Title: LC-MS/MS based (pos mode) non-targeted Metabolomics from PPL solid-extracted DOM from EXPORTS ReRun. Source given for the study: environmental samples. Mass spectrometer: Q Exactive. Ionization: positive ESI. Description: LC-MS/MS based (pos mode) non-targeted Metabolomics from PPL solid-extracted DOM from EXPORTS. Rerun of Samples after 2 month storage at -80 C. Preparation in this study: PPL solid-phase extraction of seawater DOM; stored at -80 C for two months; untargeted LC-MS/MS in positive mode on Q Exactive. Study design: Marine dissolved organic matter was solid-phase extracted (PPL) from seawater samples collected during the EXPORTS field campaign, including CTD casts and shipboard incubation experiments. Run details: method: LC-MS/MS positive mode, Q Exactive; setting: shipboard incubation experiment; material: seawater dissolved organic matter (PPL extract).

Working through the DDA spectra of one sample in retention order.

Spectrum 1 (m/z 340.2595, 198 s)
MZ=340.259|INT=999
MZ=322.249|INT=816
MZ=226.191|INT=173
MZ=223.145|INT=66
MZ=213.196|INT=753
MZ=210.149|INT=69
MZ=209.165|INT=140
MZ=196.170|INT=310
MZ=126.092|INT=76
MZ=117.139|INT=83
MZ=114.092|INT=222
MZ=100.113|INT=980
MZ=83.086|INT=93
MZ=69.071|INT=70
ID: Likely formula C18H33N3O3 ([M+H]+, ion C18H34N3O3+).
Peak assignments: 69.071 = C5H9+; 83.086 = C6H11+; 100.113 = C6H14N+; 114.092 = C6H12NO+; 117.139 = C6H17N2+; 126.092 = C7H12NO+; 196.170 = C12H22NO+; 209.165 = C12H21N2O+; 210.149 = C12H20NO2+; 213.196 = C12H25N2O+; 223.145 = C12H19N2O2+; 226.191 = C12H24N3O+; 340.259 = C18H34N3O3+ precursor
Chance of each structure for C18H33N3O3 [M+H]+: O=C1CCCCCNC(=O)CCCCC(=O)NCCCCCCN1 (in silico), p=0.17; O=C1CCCCCNC(=O)CCCCCNC(=O)CCCCCN1, p=0.12; something else, p=0.71

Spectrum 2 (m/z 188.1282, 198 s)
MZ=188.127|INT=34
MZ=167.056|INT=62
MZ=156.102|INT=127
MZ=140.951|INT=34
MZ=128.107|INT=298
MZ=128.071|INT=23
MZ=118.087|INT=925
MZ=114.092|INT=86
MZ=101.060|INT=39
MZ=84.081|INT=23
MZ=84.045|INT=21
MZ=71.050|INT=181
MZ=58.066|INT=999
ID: Likely formula C9H17NO3 ([M+H]+, ion C9H18NO3+). Class: Carboxylic acids and derivatives.
Peak assignments: 58.066 = C3H8N+; 71.050 = C4H7O+; 114.092 = C6H12NO+; 118.087 = C5H12NO2+; 128.107 = C7H14NO+; 156.102 = C8H14NO2+; 188.127 = C9H18NO3+ precursor

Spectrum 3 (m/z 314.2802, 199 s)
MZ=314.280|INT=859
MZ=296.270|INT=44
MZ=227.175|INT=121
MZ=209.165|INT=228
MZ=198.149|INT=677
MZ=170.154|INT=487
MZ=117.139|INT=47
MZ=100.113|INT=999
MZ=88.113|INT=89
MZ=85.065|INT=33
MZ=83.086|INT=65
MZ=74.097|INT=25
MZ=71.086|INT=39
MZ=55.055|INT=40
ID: Likely formula C17H35N3O2 ([M+H]+, ion C17H36N3O2+).
Peak assignments: 55.055 = C4H7+; 83.086 = C6H11+; 88.113 = C5H14N+; 100.113 = C6H14N+; 117.139 = C6H17N2+; 170.154 = C10H20NO+; 198.149 = C11H20NO2+; 227.175 = C12H23N2O2+; 296.270 = C17H34N3O+; 314.280 = C17H36N3O2+ precursor
Chance of each structure for C17H35N3O2 [M+H]+: CCCCCNC(=O)CCCCC(=O)NCCCCCCN (in silico), p=0.20; something else, p=0.80

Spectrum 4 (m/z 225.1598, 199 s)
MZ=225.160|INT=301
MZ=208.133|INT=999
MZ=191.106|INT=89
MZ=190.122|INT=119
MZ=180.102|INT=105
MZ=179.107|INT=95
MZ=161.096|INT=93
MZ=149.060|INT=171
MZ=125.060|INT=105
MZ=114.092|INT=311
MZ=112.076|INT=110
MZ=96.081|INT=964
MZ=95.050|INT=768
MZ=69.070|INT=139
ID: The ion is C12H21N2O2+.
Peak assignments: 69.070 = C5H9+; 95.050 = C6H7O+; 96.081 = C6H10N+; 112.076 = C6H10NO+; 114.092 = C6H12NO+; 125.060 = C7H9O2+; 161.096 = C11H13O+; 179.107 = C11H15O2+; 180.102 = C10H14NO2+; 190.122 = C12H16NO+; 208.133 = C12H18NO2+; 225.160 = C12H21N2O2+ precursor

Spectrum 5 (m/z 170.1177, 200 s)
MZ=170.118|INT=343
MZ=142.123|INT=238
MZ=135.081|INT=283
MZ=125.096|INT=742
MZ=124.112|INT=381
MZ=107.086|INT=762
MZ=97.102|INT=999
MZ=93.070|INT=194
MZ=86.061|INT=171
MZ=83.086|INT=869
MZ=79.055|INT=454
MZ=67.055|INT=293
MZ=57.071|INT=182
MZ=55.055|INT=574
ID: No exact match. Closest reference: Azelaic acid, O=C(O)CCCCCCCC(=O)O ([M+H-H2O]+ 171.1016), shifted by -0.9840 (+HN -O). That gives C9H16NO2+. The formula is firmer than the structure.
Peak assignments: 55.055 = C4H7+; 67.055 = C5H7+; 79.055 = C6H7+; 83.086 = C6H11+; 86.061 = C4H8NO+; 93.070 = C7H9+; 97.102 = C7H13+; 107.086 = C8H11+; 124.112 = C8H14N+; 125.096 = C8H13O+; 135.081 = C9H11O+; 170.118 = C9H16NO2+ precursor

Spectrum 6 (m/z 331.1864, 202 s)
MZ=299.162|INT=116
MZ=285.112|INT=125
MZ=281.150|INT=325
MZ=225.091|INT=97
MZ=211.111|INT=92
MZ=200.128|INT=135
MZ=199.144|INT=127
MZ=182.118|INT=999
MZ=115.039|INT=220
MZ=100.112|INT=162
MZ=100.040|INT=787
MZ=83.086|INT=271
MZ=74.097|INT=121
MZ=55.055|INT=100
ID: Likely formula C15H26N2O6 ([M+H]+, ion C15H27N2O6+).
Peak assignments: 55.055 = C4H7+; 74.097 = C4H12N+; 83.086 = C6H11+; 100.040 = C4H6NO2+; 100.112 = C6H14N+; 115.039 = C5H7O3+; 182.118 = C10H16NO2+; 199.144 = C10H19N2O2+; 200.128 = C10H18NO3+; 281.150 = C14H21N2O4+; 299.162 = C14H23N2O5+

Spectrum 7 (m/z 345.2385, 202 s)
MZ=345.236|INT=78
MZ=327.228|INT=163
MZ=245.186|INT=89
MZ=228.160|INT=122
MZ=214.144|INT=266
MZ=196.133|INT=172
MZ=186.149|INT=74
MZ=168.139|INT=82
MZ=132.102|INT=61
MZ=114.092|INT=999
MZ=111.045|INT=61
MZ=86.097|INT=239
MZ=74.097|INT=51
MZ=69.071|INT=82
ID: Likely formula C17H32N2O5 ([M+H]+, ion C17H33N2O5+).
Peak assignments: 69.071 = C5H9+; 74.097 = C4H12N+; 86.097 = C5H12N+; 111.045 = C6H7O2+; 114.092 = C6H12NO+; 132.102 = C6H14NO2+; 168.139 = C10H18NO+; 186.149 = C10H20NO2+; 196.133 = C11H18NO2+; 214.144 = C11H20NO3+; 228.160 = C12H22NO3+; 245.186 = C12H25N2O3+; 327.228 = C17H31N2O4+; 345.236 = C17H33N2O5+ precursor

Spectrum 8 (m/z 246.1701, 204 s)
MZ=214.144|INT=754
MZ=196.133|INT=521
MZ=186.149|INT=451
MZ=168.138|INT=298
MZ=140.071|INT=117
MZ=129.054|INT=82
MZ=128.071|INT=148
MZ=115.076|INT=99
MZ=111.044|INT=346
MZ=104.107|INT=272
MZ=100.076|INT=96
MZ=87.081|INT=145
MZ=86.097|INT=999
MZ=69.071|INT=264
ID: The ion is C12H24NO4+.
Peak assignments: 69.071 = C5H9+; 86.097 = C5H12N+; 87.081 = C5H11O+; 100.076 = C5H10NO+; 104.107 = C5H14NO+; 111.044 = C6H7O2+; 115.076 = C6H11O2+; 128.071 = C6H10NO2+; 129.054 = C6H9O3+; 168.138 = C10H18NO+; 186.149 = C10H20NO2+; 196.133 = C11H18NO2+; 214.144 = C11H20NO3+

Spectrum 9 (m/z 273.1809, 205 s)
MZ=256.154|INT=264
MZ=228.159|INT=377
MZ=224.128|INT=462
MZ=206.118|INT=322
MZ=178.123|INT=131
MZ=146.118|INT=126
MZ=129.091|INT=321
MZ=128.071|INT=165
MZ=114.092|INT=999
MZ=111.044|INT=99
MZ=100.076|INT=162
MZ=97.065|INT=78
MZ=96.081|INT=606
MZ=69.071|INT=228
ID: Likely formula C13H24N2O4 ([M+H]+, ion C13H25N2O4+). Class: Fatty Acyls.
Peak assignments: 69.071 = C5H9+; 96.081 = C6H10N+; 97.065 = C6H9O+; 100.076 = C5H10NO+; 111.044 = C6H7O2+; 114.092 = C6H12NO+; 128.071 = C6H10NO2+; 129.091 = C7H13O2+; 146.118 = C7H16NO2+; 178.123 = C11H16NO+; 206.118 = C12H16NO2+; 224.128 = C12H18NO3+; 228.159 = C12H22NO3+; 256.154 = C13H22NO4+
Chance of each structure for C13H24N2O4 [M+H]+: COC(=O)CCCCCNC(=O)CCCCC(N)=O (in silico), p=0.19; something else, p=0.81

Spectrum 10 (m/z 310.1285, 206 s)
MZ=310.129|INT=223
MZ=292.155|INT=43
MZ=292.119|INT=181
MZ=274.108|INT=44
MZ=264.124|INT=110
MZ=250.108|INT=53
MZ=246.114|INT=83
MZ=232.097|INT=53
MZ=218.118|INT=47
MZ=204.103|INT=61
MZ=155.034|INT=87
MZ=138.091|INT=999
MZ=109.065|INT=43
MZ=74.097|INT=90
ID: The ion is C15H20NO6+.
Peak assignments: 74.097 = C4H12N+; 109.065 = C7H9O+; 138.091 = C8H12NO+; 155.034 = C7H7O4+; 204.103 = C12H14NO2+; 218.118 = C13H16NO2+; 232.097 = C13H14NO3+; 246.114 = C14H16NO3+; 250.108 = C13H16NO4+; 264.124 = C14H18NO4+; 274.108 = C15H16NO4+; 292.119 = C15H18NO5+; 310.129 = C15H20NO6+ precursor

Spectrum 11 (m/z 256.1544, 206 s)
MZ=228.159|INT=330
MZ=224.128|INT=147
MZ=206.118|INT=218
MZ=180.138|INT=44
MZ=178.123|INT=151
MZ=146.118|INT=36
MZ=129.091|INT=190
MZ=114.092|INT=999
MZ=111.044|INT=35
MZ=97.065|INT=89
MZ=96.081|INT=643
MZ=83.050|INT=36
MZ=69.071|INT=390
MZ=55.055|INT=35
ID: The ion is C13H22NO4+. Class: Fatty Acyls.
Peak assignments: 69.071 = C5H9+; 96.081 = C6H10N+; 97.065 = C6H9O+; 114.092 = C6H12NO+; 129.091 = C7H13O2+; 178.123 = C11H16NO+; 180.138 = C11H18NO+; 206.118 = C12H16NO2+; 224.128 = C12H18NO3+; 228.159 = C12H22NO3+

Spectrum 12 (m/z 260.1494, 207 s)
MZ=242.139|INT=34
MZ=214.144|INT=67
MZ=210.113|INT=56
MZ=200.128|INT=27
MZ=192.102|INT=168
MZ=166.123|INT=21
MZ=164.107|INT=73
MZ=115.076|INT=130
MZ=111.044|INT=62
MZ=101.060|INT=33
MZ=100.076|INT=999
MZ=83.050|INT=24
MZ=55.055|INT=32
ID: Likely formula C12H21NO5 ([M+H]+, ion C12H22NO5+).
Peak assignments: 100.076 = C5H10NO+; 111.044 = C6H7O2+; 115.076 = C6H11O2+; 164.107 = C10H14NO+; 192.102 = C11H14NO2+; 210.113 = C11H16NO3+; 214.144 = C11H20NO3+
Chance of each structure for C12H21NO5 [M+H]+: O=C(O)CCCCCC(=O)NCCCCC(=O)O (in silico), p=0.11; 6-(5-carboxypentylamino)-6-oxohexanoic acid, O=C(O)CCCCCNC(=O)CCCCC(=O)O, p=0.04; CC(C)C(NC(=O)CCCCCC(=O)O)C(=O)O (in silico), p=0.03; something else, p=0.82

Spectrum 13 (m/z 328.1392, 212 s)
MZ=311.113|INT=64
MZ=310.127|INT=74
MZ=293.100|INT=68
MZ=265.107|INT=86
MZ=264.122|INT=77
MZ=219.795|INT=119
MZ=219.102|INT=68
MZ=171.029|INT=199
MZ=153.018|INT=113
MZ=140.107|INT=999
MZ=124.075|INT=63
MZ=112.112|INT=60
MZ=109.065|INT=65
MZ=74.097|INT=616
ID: The ion is C15H22NO7+.
Peak assignments: 74.097 = C4H12N+; 109.065 = C7H9O+; 112.112 = C7H14N+; 124.075 = C7H10NO+; 140.107 = C8H14NO+; 153.018 = C7H5O4+; 171.029 = C7H7O5+; 219.102 = C13H15O3+; 311.113 = C15H19O7+

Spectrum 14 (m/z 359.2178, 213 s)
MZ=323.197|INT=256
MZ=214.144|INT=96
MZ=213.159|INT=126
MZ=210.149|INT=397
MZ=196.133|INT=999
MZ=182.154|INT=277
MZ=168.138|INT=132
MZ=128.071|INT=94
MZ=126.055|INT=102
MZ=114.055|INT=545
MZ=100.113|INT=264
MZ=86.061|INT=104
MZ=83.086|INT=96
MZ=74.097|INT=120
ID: Likely formula C17H30N2O6 ([M+H]+, ion C17H31N2O6+).
Peak assignments: 74.097 = C4H12N+; 83.086 = C6H11+; 86.061 = C4H8NO+; 100.113 = C6H14N+; 114.055 = C5H8NO2+; 126.055 = C6H8NO2+; 128.071 = C6H10NO2+; 168.138 = C10H18NO+; 182.154 = C11H20NO+; 196.133 = C11H18NO2+; 210.149 = C12H20NO2+; 214.144 = C11H20NO3+; 323.197 = C17H27N2O4+
Chance of each structure for C17H30N2O6 [M+H]+: O=C(O)CCCCC(=O)NCCCCCCNC(=O)CCCC(=O)O (in silico), p=0.13; something else, p=0.87

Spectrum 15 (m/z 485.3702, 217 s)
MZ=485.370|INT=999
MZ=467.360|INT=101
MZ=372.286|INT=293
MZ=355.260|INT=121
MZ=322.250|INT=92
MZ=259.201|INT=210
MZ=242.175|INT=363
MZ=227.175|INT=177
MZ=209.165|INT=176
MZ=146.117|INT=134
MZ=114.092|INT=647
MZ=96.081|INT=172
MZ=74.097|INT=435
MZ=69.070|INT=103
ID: Likely formula C25H48N4O5 ([M+H]+, ion C25H49N4O5+).
Peak assignments: 69.070 = C5H9+; 74.097 = C4H12N+; 96.081 = C6H10N+; 114.092 = C6H12NO+; 146.117 = C7H16NO2+; 209.165 = C12H21N2O+; 227.175 = C12H23N2O2+; 242.175 = C13H24NO3+; 322.250 = C18H32N3O2+; 355.260 = C19H35N2O4+; 467.360 = C25H47N4O4+; 485.370 = C25H49N4O5+ precursor
Chance of each structure for C25H48N4O5 [M+H]+: COC(=O)CCCCCNC(=O)CCCCCNC(=O)CCCCCNC(=O)CCCCCN (in silico), p=0.21; something else, p=0.79

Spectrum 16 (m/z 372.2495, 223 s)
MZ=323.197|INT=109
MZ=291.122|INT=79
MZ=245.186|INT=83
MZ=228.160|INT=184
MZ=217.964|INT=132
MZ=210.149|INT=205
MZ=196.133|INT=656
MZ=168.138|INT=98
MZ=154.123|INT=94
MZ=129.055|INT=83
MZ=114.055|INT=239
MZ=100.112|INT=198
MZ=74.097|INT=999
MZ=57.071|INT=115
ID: The ion is C18H34N3O5+.
Peak assignments: 57.071 = C4H9+; 74.097 = C4H12N+; 100.112 = C6H14N+; 114.055 = C5H8NO2+; 129.055 = C6H9O3+; 154.123 = C9H16NO+; 168.138 = C10H18NO+; 196.133 = C11H18NO2+; 210.149 = C12H20NO2+; 228.160 = C12H22NO3+; 323.197 = C17H27N2O4+

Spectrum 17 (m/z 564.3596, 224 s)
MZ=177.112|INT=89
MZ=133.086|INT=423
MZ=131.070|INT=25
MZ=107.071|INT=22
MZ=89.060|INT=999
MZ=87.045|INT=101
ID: Formula C24H50O13, ion [M+NH4]+. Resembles dodecaethylene glycol (O(CCOCCOCCO)CCOCCOCCOCCOCCOCCOCCOCCOCCO) but not peak for peak; possibly an isomer.
Peak assignments: 87.045 = C4H7O2+; 89.060 = C4H9O2+; 131.070 = C6H11O3+; 133.086 = C6H13O3+; 177.112 = C8H17O4+

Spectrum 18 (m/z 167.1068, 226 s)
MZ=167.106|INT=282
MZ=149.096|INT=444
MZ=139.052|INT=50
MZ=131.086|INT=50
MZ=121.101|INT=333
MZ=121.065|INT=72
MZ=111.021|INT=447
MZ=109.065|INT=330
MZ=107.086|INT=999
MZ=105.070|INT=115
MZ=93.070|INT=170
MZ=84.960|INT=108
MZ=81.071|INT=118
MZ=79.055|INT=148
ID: The ion is C10H15O2+.
Peak assignments: 79.055 = C6H7+; 81.071 = C6H9+; 93.070 = C7H9+; 105.070 = C8H9+; 107.086 = C8H11+; 109.065 = C7H9O+; 121.065 = C8H9O+; 121.101 = C9H13+; 131.086 = C10H11+; 149.096 = C10H13O+; 167.106 = C10H15O2+ precursor

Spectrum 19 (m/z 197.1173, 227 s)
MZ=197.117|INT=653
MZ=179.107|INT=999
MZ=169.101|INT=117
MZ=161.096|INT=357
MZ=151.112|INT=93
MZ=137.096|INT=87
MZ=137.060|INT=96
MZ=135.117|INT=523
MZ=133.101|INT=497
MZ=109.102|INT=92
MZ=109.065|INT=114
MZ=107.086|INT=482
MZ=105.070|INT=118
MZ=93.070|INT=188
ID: Neutral formula C11H16O3 ([M+H]+); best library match Loliolide, SMILES CC1(C)CC(O)CC2(C)OC(=O)C=C12.
Peak assignments: 93.070 = C7H9+; 105.070 = C8H9+; 107.086 = C8H11+; 109.065 = C7H9O+; 109.102 = C8H13+; 133.101 = C10H13+; 135.117 = C10H15+; 137.060 = C8H9O2+; 137.096 = C9H13O+; 151.112 = C10H15O+; 161.096 = C11H13O+; 179.107 = C11H15O2+; 197.117 = C11H17O3+ precursor

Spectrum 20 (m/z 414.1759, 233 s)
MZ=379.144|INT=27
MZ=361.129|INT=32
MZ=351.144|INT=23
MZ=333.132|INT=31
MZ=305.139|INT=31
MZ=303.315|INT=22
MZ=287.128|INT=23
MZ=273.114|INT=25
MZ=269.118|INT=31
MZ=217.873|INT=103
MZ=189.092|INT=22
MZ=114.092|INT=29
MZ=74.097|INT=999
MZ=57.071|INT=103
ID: The ion is C19H28NO9+.
Peak assignments: 57.071 = C4H9+

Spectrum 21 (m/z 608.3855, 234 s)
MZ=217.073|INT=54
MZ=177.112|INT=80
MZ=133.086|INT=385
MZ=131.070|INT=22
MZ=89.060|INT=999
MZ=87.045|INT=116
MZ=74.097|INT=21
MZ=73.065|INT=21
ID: [M+NH4]+ of C26H54O14. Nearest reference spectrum HO-PEG13-OH, OCCOCCOCCOCCOCCOCCOCCOCCOCCOCCOCCOCCOCCO; the fit is partial, so an isomer is as likely.
Peak assignments: 73.065 = C4H9O+; 87.045 = C4H7O2+; 89.060 = C4H9O2+; 133.086 = C6H13O3+; 177.112 = C8H17O4+

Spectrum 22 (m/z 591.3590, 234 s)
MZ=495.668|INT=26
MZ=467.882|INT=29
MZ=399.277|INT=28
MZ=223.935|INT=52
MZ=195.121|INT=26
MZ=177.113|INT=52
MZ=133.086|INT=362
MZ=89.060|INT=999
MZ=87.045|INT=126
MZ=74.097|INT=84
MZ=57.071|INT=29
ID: C26H54O14, seen as [M+H]+; assigned to HO-PEG13-OH, OCCOCCOCCOCCOCCOCCOCCOCCOCCOCCOCCOCCOCCO. Class: Organooxygen compounds.
Peak assignments: 87.045 = C4H7O2+; 89.060 = C4H9O2+ from *CCOCCO; 133.086 = C6H13O3+ from *CCOCCOCCO; 177.113 = C8H17O4+ from *CCOCCOCCOCCO
Chance of each structure for C26H54O14 [M+H]+: HO-PEG13-OH, OCCOCCOCCOCCOCCOCCOCCOCCOCCOCCOCCOCCOCCO, p=0.95; something else, p=0.05

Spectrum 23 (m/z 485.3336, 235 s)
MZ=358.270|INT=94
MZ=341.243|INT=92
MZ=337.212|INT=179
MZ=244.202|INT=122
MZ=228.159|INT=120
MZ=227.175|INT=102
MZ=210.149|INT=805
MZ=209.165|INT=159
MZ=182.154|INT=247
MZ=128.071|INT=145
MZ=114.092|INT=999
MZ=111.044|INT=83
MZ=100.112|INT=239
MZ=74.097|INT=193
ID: Likely formula C24H44N4O6 ([M+H]+, ion C24H45N4O6+). Class: Fatty Acyls.
Peak assignments: 74.097 = C4H12N+; 100.112 = C6H14N+; 111.044 = C6H7O2+; 114.092 = C6H12NO+; 128.071 = C6H10NO2+; 182.154 = C11H20NO+; 210.149 = C12H20NO2+; 227.175 = C12H23N2O2+; 228.159 = C12H22NO3+; 244.202 = C12H26N3O2+; 337.212 = C18H29N2O4+; 358.270 = C18H36N3O4+

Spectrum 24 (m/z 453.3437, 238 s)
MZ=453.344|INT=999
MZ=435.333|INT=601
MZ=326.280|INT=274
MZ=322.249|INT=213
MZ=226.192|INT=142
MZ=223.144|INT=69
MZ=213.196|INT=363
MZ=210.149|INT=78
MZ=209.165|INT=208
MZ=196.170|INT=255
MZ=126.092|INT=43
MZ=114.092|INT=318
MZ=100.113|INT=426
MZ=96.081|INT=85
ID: The ion is C24H45N4O4+.
Peak assignments: 96.081 = C6H10N+; 100.113 = C6H14N+; 114.092 = C6H12NO+; 126.092 = C7H12NO+; 196.170 = C12H22NO+; 209.165 = C12H21N2O+; 210.149 = C12H20NO2+; 213.196 = C12H25N2O+; 223.144 = C12H19N2O2+; 226.192 = C12H24N3O+; 322.249 = C18H32N3O2+; 326.280 = C18H36N3O2+; 435.333 = C24H43N4O3+; 453.344 = C24H45N4O4+ precursor

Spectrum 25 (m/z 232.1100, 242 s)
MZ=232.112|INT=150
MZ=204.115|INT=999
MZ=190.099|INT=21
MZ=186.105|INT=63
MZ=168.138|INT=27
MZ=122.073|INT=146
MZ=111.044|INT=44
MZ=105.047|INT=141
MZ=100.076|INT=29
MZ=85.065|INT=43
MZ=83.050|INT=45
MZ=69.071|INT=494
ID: The ion is C11H19ClNO2+.
Peak assignments: 69.071 = C5H9+; 83.050 = C5H7O+; 85.065 = C5H9O+; 105.047 = C5H10Cl+; 111.044 = C6H7O2+; 122.073 = C5H13ClN+; 186.105 = C10H17ClN+; 204.115 = C10H19ClNO+; 232.112 = C11H19ClNO2+ precursor

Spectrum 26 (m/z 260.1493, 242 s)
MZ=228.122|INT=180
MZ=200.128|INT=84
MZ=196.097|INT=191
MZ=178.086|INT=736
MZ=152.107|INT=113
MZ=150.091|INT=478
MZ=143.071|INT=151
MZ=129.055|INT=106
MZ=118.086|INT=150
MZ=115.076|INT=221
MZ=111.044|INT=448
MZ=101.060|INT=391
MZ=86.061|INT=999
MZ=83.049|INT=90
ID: Likely formula C12H21NO5 ([M+H]+, ion C12H22NO5+).
Peak assignments: 83.049 = C5H7O+; 86.061 = C4H8NO+; 101.060 = C5H9O2+; 111.044 = C6H7O2+; 115.076 = C6H11O2+; 118.086 = C5H12NO2+; 129.055 = C6H9O3+; 143.071 = C7H11O3+; 150.091 = C9H12NO+; 152.107 = C9H14NO+; 178.086 = C10H12NO2+; 196.097 = C10H14NO3+

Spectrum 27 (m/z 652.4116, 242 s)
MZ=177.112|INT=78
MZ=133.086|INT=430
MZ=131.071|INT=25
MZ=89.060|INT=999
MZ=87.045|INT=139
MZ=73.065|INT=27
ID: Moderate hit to HO-PEG14-OH, O(CCOCCOCCOCCOCCOCCO)CCOCCOCCOCCOCCOCCOCCOCCO; C28H58O15 as [M+NH4]+. The formula is firmer than the structure.
Peak assignments: 73.065 = C4H9O+; 87.045 = C4H7O2+; 89.060 = C4H9O2+; 131.071 = C6H11O3+; 133.086 = C6H13O3+; 177.112 = C8H17O4+

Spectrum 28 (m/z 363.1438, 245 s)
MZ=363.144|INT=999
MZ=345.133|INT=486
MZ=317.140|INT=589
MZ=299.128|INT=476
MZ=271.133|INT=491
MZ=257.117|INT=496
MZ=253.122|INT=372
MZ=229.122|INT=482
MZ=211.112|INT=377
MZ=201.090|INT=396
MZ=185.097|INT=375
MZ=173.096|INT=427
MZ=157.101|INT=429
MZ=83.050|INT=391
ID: Likely formula C19H22O7 ([M+H]+, ion C19H23O7+).
Peak assignments: 83.050 = C5H7O+; 157.101 = C12H13+; 173.096 = C12H13O+; 185.097 = C13H13O+; 211.112 = C15H15O+; 229.122 = C15H17O2+; 257.117 = C16H17O3+; 271.133 = C17H19O3+; 299.128 = C18H19O4+; 317.140 = C18H21O5+; 363.144 = C19H23O7+ precursor
Chance of each structure for C19H22O7 [M+H]+: Nagilactone C, CC(C)c1oc(=O)cc2c1C(O)C1OC(=O)C3(C)C(O)C4OC4C2(C)C13, p=0.12; something else, p=0.88

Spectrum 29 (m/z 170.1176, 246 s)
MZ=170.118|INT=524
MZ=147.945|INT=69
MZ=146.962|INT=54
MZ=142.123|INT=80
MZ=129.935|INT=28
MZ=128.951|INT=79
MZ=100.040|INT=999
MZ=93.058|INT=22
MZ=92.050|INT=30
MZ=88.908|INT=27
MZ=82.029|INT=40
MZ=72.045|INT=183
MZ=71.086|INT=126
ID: The ion is C9H16NO2+.
Peak assignments: 71.086 = C5H11+; 72.045 = C3H6NO+; 82.029 = C4H4NO+; 100.040 = C4H6NO2+; 142.123 = C8H16NO+; 170.118 = C9H16NO2+ precursor

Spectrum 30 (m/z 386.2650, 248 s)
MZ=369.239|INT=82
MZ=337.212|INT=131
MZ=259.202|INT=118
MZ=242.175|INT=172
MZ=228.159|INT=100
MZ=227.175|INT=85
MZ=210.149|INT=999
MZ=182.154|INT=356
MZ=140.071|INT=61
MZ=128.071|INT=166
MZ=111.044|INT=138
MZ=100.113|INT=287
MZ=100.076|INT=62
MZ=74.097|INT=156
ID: Likely formula C19H35N3O5 ([M+H]+, ion C19H36N3O5+).
Peak assignments: 74.097 = C4H12N+; 100.076 = C5H10NO+; 100.113 = C6H14N+; 111.044 = C6H7O2+; 128.071 = C6H10NO2+; 140.071 = C7H10NO2+; 182.154 = C11H20NO+; 210.149 = C12H20NO2+; 227.175 = C12H23N2O2+; 228.159 = C12H22NO3+; 242.175 = C13H24NO3+; 259.202 = C13H27N2O3+; 369.239 = C19H33N2O5+

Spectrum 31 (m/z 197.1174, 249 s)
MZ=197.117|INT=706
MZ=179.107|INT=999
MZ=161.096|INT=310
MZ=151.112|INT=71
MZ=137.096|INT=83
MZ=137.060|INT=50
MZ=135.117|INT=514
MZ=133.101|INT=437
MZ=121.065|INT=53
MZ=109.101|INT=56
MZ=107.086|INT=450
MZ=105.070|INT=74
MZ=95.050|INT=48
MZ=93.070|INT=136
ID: Neutral formula C11H16O3 ([M+H]+); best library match Loliolide, SMILES CC1(C)CC(O)CC2(C)OC(=O)C=C12.
Peak assignments: 93.070 = C7H9+; 95.050 = C6H7O+; 105.070 = C8H9+; 107.086 = C8H11+; 109.101 = C8H13+; 121.065 = C8H9O+; 133.101 = C10H13+; 135.117 = C10H15+; 137.060 = C8H9O2+; 137.096 = C9H13O+; 151.112 = C10H15O+; 161.096 = C11H13O+; 179.107 = C11H15O2+; 197.117 = C11H17O3+ precursor

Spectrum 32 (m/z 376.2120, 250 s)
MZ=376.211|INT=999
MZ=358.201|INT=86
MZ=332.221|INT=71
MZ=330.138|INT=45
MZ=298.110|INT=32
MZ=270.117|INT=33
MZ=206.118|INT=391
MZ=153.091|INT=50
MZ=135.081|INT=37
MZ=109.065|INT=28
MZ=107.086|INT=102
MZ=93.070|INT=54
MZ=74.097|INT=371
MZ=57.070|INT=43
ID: The ion is C21H30NO5+.
Peak assignments: 57.070 = C4H9+; 74.097 = C4H12N+; 93.070 = C7H9+; 107.086 = C8H11+; 109.065 = C7H9O+; 135.081 = C9H11O+; 153.091 = C9H13O2+; 206.118 = C12H16NO2+; 376.211 = C21H30NO5+ precursor

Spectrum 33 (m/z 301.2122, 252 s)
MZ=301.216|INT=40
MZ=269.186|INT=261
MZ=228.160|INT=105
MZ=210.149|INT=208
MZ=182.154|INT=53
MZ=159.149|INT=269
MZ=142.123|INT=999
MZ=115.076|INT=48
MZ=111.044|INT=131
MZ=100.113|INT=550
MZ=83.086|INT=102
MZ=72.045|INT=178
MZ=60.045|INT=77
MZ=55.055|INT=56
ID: Likely formula C15H28N2O4 ([M+H]+, ion C15H29N2O4+).
Peak assignments: 55.055 = C4H7+; 60.045 = C2H6NO+; 72.045 = C3H6NO+; 83.086 = C6H11+; 100.113 = C6H14N+; 111.044 = C6H7O2+; 115.076 = C6H11O2+; 142.123 = C8H16NO+; 159.149 = C8H19N2O+; 182.154 = C11H20NO+; 210.149 = C12H20NO2+; 228.160 = C12H22NO3+; 269.186 = C14H25N2O3+; 301.216 = C15H29N2O4+ precursor
Chance of each structure for C15H28N2O4 [M+H]+: CC(=O)NCCCCCCNC(=O)CCCCCC(=O)O (in silico), p=0.06; COC(=O)CCCCC(=O)NCCCCCCNC(C)=O (in silico), p=0.06; something else, p=0.88
